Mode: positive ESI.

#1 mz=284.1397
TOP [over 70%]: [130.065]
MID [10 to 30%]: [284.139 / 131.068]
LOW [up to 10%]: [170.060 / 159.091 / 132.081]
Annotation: Neutral formula C16H17N3O2 ([M+H]+); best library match cyclo(L-Trp-L-Pro), SMILES O=C1NC(Cc2c[nH]c3ccccc23)C(=O)N2CCCC12. (Organic acids and derivatives > Carboxylic acids and derivatives). RT 264 s.
Assigned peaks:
  284.139 = C16H18N3O2+ (precursor)
  170.060 = C11H8NO+
  159.091 = C10H11N2+ tryptophan immonium
  132.081 = C9H10N+ from *Cc1c[nH]c2ccccc12
  130.065 = C9H8N+ indolylmethyl (quinolinium)

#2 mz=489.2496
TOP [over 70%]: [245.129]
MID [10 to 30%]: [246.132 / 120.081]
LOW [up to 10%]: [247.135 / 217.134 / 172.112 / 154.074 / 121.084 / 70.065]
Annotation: Composition C28H33N4O4+; not identified further. Likely class: Carboxylic acids and derivatives. RT 267 s.
Assigned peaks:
  245.129 = C14H17N2O2+
  217.134 = C13H17N2O+
  120.081 = C8H10N+
  70.065 = C4H8N+

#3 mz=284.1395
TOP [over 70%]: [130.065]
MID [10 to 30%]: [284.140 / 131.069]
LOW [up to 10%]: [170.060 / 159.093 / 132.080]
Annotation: C16H17N3O2, seen as [M+H]+. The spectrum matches cyclo(L-Trp-L-Pro), O=C1NC(Cc2c[nH]c3ccccc23)C(=O)N2CCCC12 (MSI level 2). RT 267 s.
Assigned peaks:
  284.140 = C16H18N3O2+ (precursor)
  170.060 = C11H8NO+
  132.080 = C9H10N+ from *Cc1c[nH]c2ccccc12
  130.065 = C9H8N+ indolylmethyl (quinolinium)

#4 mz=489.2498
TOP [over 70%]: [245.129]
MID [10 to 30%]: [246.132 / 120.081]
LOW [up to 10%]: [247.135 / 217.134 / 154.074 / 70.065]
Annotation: Composition C28H33N4O4+; not identified further. Likely class: Carboxylic acids and derivatives. RT 268 s.
Assigned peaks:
  245.129 = C14H17N2O2+
  217.134 = C13H17N2O+
  120.081 = C8H10N+
  70.065 = C4H8N+

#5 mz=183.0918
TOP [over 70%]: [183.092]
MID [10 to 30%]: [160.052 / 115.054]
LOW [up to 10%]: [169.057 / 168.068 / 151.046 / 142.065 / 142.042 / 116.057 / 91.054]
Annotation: Best structure, with high confidence: Harman, Cc1nccc2c1[nH]c1ccccc12 (C12H10N2, [M+H]+). Likely class: Harmala alkaloids. RT 271 s.
Candidates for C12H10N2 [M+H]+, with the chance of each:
  0.91 Harman, Cc1nccc2c1[nH]c1ccccc12
  0.09 something else
Assigned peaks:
  183.092 = C12H11N2+ (precursor)
  168.068 = C11H8N2+•
  142.065 = C10H8N+ (loss of C2H3N)
  115.054 = C9H7+ (loss of C3H4N2)
  91.054 = C7H7+ (loss of C5H4N2)

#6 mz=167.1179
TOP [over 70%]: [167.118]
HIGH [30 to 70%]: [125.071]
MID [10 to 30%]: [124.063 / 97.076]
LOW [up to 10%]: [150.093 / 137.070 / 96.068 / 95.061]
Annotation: Likely formula C9H14N2O ([M+H]+, ion C9H15N2O+). RT 271 s.
Candidates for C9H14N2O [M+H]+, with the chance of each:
  0.43 3-Isobutyl-2-methoxypyrazine, COc1nccnc1CC(C)C
  0.04 4-propoxybenzene-1,3-diamine, CCCOc1ccc(N)cc1N
  0.53 something else
Assigned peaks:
  167.118 = C9H15N2O+ (precursor)
  137.070 = C7H9N2O+ (loss of C2H6)
  125.071 = C6H9N2O+ (loss of C3H6)
  124.063 = C6H8N2O+•
  97.076 = C5H9N2+ (loss of C4H6O)
  95.061 = C5H7N2+ (loss of C4H8O)

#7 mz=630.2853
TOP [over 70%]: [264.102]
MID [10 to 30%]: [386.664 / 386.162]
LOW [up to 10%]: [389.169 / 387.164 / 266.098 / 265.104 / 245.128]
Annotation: Unassigned. RT 271 s.

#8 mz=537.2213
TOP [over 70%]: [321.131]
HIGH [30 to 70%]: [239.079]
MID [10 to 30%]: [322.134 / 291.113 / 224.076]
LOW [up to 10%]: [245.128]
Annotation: Unassigned. RT 277 s.

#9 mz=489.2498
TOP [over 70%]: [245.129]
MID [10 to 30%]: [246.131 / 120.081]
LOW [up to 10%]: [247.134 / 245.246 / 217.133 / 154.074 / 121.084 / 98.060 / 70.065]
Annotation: Composition C28H33N4O4+; not identified further. Likely class: Carboxylic acids and derivatives. RT 279 s.
Assigned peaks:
  245.129 = C14H17N2O2+
  217.133 = C13H17N2O+
  120.081 = C8H10N+
  70.065 = C4H8N+

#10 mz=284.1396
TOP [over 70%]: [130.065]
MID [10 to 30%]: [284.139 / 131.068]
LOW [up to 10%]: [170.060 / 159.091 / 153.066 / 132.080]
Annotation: [M+H]+ of cyclo(L-Trp-L-Pro) (C16H17N3O2); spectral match. c1ccc2c(CC3NC(=O)C4CCCN4C3=O)c[nH]c2c1. RT 281 s.
Assigned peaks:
  284.139 = C16H18N3O2+ (precursor)
  170.060 = C11H8NO+
  159.091 = C10H11N2+ tryptophan immonium
  153.066 = C7H9N2O2+ from *C1NC(=O)C2CCCN2C1=O
  132.080 = C9H10N+ from *Cc1c[nH]c2ccccc12
  130.065 = C9H8N+ indolylmethyl (quinolinium)

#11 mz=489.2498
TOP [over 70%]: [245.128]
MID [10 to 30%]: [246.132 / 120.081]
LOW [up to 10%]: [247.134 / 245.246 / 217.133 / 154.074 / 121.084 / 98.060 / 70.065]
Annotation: Composition C28H33N4O4+; not identified further. Likely class: Carboxylic acids and derivatives. RT 282 s.
Assigned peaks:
  245.128 = C14H17N2O2+
  217.133 = C13H17N2O+
  120.081 = C8H10N+
  70.065 = C4H8N+

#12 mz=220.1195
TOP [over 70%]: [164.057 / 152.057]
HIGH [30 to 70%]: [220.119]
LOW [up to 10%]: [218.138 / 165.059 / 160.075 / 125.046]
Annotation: Likely formula C10H13N5O ([M+H]+, ion C10H14N5O+). RT 283 s.
Candidates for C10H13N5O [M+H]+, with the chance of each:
  0.42 8-oxo-isopentenyladenine, CC(C)=CCNc1ncnc2[nH]c(=O)[nH]c12
  0.18 6-(3-methylbut-2-enylimino)-3,5-dihydropurin-2-one, CC(C)=CCN=C1NC(=O)NC2=NC=NC21
  0.40 something else
Assigned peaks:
  220.119 = C10H14N5O+ (precursor)
  164.057 = C6H6N5O+ (loss of C4H8)
  152.057 = C5H6N5O+ (loss of C5H8)
  125.046 = C4H5N4O+ (loss of C6H9N)

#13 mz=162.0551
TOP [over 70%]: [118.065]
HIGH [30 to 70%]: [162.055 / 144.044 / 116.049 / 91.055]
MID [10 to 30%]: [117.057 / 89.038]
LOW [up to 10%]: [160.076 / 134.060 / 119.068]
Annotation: [M+H]+, C9H7NO2, c1[nH]c2ccccc2c1C(=O)O, Indole-3-carboxylic acid [level 2]. RT 284 s.
Assigned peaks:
  162.055 = C9H8NO2+ (precursor)
  144.044 = C9H6NO+ (loss of H2O)
  118.065 = C8H8N+ (loss of CO2)
  117.057 = C8H7N+•
  116.049 = C8H6N+ (loss of CH2O2)
  91.055 = C7H7+ (loss of C2HNO2)
  89.038 = C7H5+ (loss of C2H3NO2)

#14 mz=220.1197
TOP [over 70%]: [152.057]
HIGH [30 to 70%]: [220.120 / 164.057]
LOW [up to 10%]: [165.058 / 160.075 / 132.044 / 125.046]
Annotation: Likely formula C10H13N5O ([M+H]+, ion C10H14N5O+). RT 285 s.
Candidates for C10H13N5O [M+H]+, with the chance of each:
  0.42 8-oxo-isopentenyladenine, CC(C)=CCNc1ncnc2[nH]c(=O)[nH]c12
  0.18 6-(3-methylbut-2-enylimino)-3,5-dihydropurin-2-one, CC(C)=CCN=C1NC(=O)NC2=NC=NC21
  0.40 something else
Assigned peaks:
  220.120 = C10H14N5O+ (precursor)
  164.057 = C6H6N5O+ (loss of C4H8)
  152.057 = C5H6N5O+ (loss of C5H8)
  132.044 = C8H6NO+ (loss of C2H8N4)
  125.046 = C4H5N4O+ (loss of C6H9N)

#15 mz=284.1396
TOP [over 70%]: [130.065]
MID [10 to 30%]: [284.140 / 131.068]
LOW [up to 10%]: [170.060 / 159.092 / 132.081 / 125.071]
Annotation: C16H17N3O2, seen as [M+H]+. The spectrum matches cyclo(L-Trp-L-Pro), O=C1NC(Cc2c[nH]c3ccccc23)C(=O)N2CCCC12 (MSI level 2). Belongs to Organic acids and derivatives / Carboxylic acids and derivatives. RT 295 s.
Assigned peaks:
  284.140 = C16H18N3O2+ (precursor)
  170.060 = C11H8NO+
  159.092 = C10H11N2+ tryptophan immonium
  132.081 = C9H10N+ from *Cc1c[nH]c2ccccc12
  130.065 = C9H8N+ indolylmethyl (quinolinium)
  125.071 = C6H9N2O+

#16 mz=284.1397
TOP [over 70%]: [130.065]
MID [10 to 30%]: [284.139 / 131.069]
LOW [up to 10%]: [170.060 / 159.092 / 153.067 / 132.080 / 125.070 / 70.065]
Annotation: Putatively cyclo(L-Trp-L-Pro) (C16H17N3O2, [M+H]+): O=C1NC(Cc2c[nH]c3ccccc23)C(=O)N2CCCC12. RT 296 s.
Assigned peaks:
  284.139 = C16H18N3O2+ (precursor)
  170.060 = C11H8NO+
  159.092 = C10H11N2+ tryptophan immonium
  153.067 = C7H9N2O2+ from *C1NC(=O)C2CCCN2C1=O
  132.080 = C9H10N+ from *Cc1c[nH]c2ccccc12
  130.065 = C9H8N+ indolylmethyl (quinolinium)
  125.070 = C6H9N2O+

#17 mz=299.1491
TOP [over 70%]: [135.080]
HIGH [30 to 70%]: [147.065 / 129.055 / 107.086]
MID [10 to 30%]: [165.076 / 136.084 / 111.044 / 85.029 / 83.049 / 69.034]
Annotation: Likely formula C15H22O6 ([M+H]+, ion C15H23O6+). RT 303 s.
Candidates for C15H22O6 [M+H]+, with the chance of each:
  0.17 Cc1ccc(C2OCC(O)C(C(O)C(O)CO)O2)cc1C
  0.08 Cc1ccc(C2OC(CO)C(O)C(C(O)CO)O2)cc1C
  0.06 Cc1ccc(C2OCC(O)C(C(O)C(O)CO)O2)c(C)c1
  0.69 something else
Assigned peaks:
  165.076 = C6H13O5+
  147.065 = C6H11O4+
  135.080 = C9H11O+
  129.055 = C6H9O3+
  111.044 = C6H7O2+
  107.086 = C8H11+
  85.029 = C4H5O2+
  83.049 = C5H7O+
  69.034 = C4H5O+

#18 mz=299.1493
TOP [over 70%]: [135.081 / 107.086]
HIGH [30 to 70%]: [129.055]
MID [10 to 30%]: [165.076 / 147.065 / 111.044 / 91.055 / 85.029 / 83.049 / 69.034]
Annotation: Likely formula C15H22O6 ([M+H]+, ion C15H23O6+). RT 305 s.
Candidates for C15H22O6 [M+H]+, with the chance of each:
  0.17 Cc1ccc(C2OCC(O)C(C(O)C(O)CO)O2)cc1C
  0.08 Cc1ccc(C2OC(CO)C(O)C(C(O)CO)O2)cc1C
  0.06 Cc1ccc(C2OCC(O)C(C(O)C(O)CO)O2)c(C)c1
  0.69 something else
Assigned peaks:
  165.076 = C6H13O5+
  147.065 = C6H11O4+
  135.081 = C9H11O+
  129.055 = C6H9O3+
  111.044 = C6H7O2+
  107.086 = C8H11+
  91.055 = C7H7+
  85.029 = C4H5O2+
  83.049 = C5H7O+
  69.034 = C4H5O+

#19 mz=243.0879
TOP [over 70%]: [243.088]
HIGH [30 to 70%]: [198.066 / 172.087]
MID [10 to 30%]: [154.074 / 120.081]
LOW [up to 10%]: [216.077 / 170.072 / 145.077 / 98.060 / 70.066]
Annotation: C12H10N4O2, [M+H]+: lumichrome or an isomer (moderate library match). n1c2cc(C)c(C)cc2nc2[nH]c(=O)[nH]c(=O)c12. Compound class: Organoheterocyclic compounds > Pteridines and derivatives. RT 309 s.
Assigned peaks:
  243.088 = C12H11N4O2+ (precursor)
  216.077 = C11H10N3O2+ (loss of HCN)
  198.066 = C11H8N3O+ (loss of CH3NO)
  172.087 = C10H10N3+ (loss of C2HNO2)
  170.072 = C10H8N3+ (loss of C2H3NO2)
  145.077 = C9H9N2+ (loss of C3H2N2O2)

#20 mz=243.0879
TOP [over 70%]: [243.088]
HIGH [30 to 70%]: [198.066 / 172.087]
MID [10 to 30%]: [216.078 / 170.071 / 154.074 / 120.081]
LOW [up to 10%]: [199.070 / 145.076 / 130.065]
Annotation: Tentative: lumichrome (C12H10N4O2, [M+H]+), Cc1cc2nc3[nH]c(=O)[nH]c(=O)c3nc2cc1C, or a close isomer. RT 310 s.
Assigned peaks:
  243.088 = C12H11N4O2+ (precursor)
  216.078 = C11H10N3O2+ (loss of HCN)
  198.066 = C11H8N3O+ (loss of CH3NO)
  172.087 = C10H10N3+ (loss of C2HNO2)
  170.071 = C10H8N3+ (loss of C2H3NO2)
  145.076 = C9H9N2+ (loss of C3H2N2O2)
  130.065 = C9H8N+

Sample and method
Organism: Burkholderia
Acquired on: impact
Run details: time: 48 h; extract: ethyl acetate; medium: LB; strain: Burkholderia cenocepacia K56-2
Study: Burkholderia trimethoprim LB
